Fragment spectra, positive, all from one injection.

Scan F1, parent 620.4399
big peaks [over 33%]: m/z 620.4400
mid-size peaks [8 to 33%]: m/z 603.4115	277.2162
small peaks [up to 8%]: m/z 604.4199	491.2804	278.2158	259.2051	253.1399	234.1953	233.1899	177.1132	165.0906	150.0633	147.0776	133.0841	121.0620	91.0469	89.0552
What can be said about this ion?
Ion formula C32H62NO10+; adduct and structure open. (p = 0.99). tR 10.7 min.
Peak formulas, by exact mass: 620.4400 C32H62NO10+ precursor | 603.4115 C32H59O10+ (loss of NH3) | 491.2804 C24H43O10+ | 277.2162 C18H29O2+ | 259.2051 C18H27O+ | 165.0906 C10H13O2+

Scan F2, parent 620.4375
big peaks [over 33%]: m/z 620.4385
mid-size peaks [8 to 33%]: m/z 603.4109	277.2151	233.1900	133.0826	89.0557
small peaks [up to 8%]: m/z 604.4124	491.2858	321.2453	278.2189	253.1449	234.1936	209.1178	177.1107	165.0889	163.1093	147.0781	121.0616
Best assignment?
Ion formula C32H62NO10+; adduct and structure open. Likely class: Benzene and substituted derivatives. (p = 0.99). tR 10.8 min.
Peak formulas, by exact mass: 620.4385 C32H62NO10+ precursor | 603.4109 C32H59O10+ (loss of NH3) | 491.2858 C24H43O10+ | 277.2151 C18H29O2+ | 209.1178 C12H17O3+ | 177.1107 C8H17O4+ | 165.0889 C10H13O2+

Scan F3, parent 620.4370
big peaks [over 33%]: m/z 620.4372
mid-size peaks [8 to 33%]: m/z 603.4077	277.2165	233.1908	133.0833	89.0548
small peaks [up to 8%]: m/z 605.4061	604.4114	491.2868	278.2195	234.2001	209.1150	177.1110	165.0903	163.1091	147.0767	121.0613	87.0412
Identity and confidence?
Ion C32H62NO10+, likely [M+NH4]+ of C32H58O10; structure open. (p = 0.91). tR 11.2 min.
Peak formulas, by exact mass: 620.4372 C32H62NO10+ precursor | 603.4077 C32H59O10+ (loss of NH3) | 491.2868 C24H43O10+ | 277.2165 C18H29O2+ | 209.1150 C12H17O3+ | 177.1110 C8H17O4+ | 165.0903 C10H13O2+
Candidates for C32H58O10 [M+NH4]+, with the chance of each: Igepal CA, CC(C)(C)CC(C)(C)c1ccc(OCCOCCOCCOCCOCCOCCOCCOCCOCCO)cc1 (48%) | CCCCCCCCc1ccc(OCCOCCOCCOCCOCCOCCOCCOCCOCCO)cc1 (17%) | CCCCCCCCc1ccccc1OCCOCCOCCOCCOCCOCCOCCOCCOCCO (3%) | not listed (32%)

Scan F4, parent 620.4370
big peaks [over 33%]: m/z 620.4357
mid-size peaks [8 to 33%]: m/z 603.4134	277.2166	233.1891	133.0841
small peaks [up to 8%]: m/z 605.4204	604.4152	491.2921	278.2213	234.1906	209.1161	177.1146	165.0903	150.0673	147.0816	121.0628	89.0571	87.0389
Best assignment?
Ion formula C32H62NO10+; adduct and structure open. (p = 0.99). tR 11.3 min.
Peak formulas, by exact mass: 620.4357 C32H62NO10+ precursor | 603.4134 C32H59O10+ (loss of NH3) | 277.2166 C18H29O2+ | 209.1161 C12H17O3+ | 165.0903 C10H13O2+

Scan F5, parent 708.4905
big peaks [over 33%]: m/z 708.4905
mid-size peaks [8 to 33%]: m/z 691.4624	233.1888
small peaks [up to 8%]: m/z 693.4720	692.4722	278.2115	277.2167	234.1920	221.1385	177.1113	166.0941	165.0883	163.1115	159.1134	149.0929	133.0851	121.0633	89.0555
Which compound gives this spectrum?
Ion formula C36H70NO12+; adduct and structure open. (p = 0.98). tR 11.4 min.
Peak formulas, by exact mass: 708.4905 C36H70NO12+ precursor | 691.4624 C36H67O12+ (loss of NH3) | 278.2115 C17H28NO2+ | 277.2167 C18H29O2+ | 221.1385 C10H21O5+ | 177.1113 C8H17O4+ | 163.1115 C11H15O+

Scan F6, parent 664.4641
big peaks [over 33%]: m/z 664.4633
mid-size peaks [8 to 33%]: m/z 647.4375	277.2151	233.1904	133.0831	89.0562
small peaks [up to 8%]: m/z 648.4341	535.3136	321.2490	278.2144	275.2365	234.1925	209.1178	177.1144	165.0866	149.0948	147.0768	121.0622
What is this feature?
Ion formula C34H66NO11+; adduct and structure open. Likely class: Benzene and substituted derivatives. (p = 0.99). tR 11.4 min.
Peak formulas, by exact mass: 664.4633 C34H66NO11+ precursor | 648.4341 C33H62NO11+ (loss of CH4) | 647.4375 C34H63O11+ (loss of NH3) | 535.3136 C26H47O11+ | 277.2151 C18H29O2+ | 275.2365 C19H31O+ | 209.1178 C12H17O3+ | 149.0948 C10H13O+

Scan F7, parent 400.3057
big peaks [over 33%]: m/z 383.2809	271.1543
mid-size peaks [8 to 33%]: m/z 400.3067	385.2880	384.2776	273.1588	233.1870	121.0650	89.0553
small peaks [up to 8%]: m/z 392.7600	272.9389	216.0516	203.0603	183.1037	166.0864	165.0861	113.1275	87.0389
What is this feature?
Ion formula C22H42NO5+; adduct and structure open. (p = 0.95). tR 11.9 min.
Peak formulas, by exact mass: 400.3067 C22H42NO5+ precursor | 383.2809 C22H39O5+ (loss of NH3) | 271.1543 C14H23O5+ | 166.0864 C9H12NO2+

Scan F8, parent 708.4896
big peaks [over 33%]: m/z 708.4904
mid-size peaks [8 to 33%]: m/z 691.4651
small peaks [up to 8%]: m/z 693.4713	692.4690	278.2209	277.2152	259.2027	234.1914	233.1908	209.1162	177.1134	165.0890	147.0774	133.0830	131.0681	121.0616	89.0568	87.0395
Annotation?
Ion formula C36H70NO12+; adduct and structure open. (p = 0.98). tR 13.0 min.
Peak formulas, by exact mass: 708.4904 C36H70NO12+ precursor | 691.4651 C36H67O12+ (loss of NH3) | 277.2152 C18H29O2+ | 259.2027 C18H27O+ | 209.1162 C12H17O3+ | 165.0890 C10H13O2+

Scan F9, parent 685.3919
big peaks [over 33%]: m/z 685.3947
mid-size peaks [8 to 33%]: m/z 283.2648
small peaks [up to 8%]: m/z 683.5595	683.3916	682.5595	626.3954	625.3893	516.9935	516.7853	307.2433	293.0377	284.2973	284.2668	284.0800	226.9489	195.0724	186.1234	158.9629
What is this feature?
Ion C34H62KO11+, likely [M+K]+ of C34H62O11; structure open. Another ion of the same compound would help confirm this. (p = 0.93). tR 13.8 min.
Peak formulas, by exact mass: 685.3947 C34H62KO11+ precursor | 307.2433 C23H31+ | 283.2648 C18H35O2+

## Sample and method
Source: Citrus sinensis
Instrument: maXis 4G
Sample metadata: material: leaf; extract: ethanol (100%)
Dataset: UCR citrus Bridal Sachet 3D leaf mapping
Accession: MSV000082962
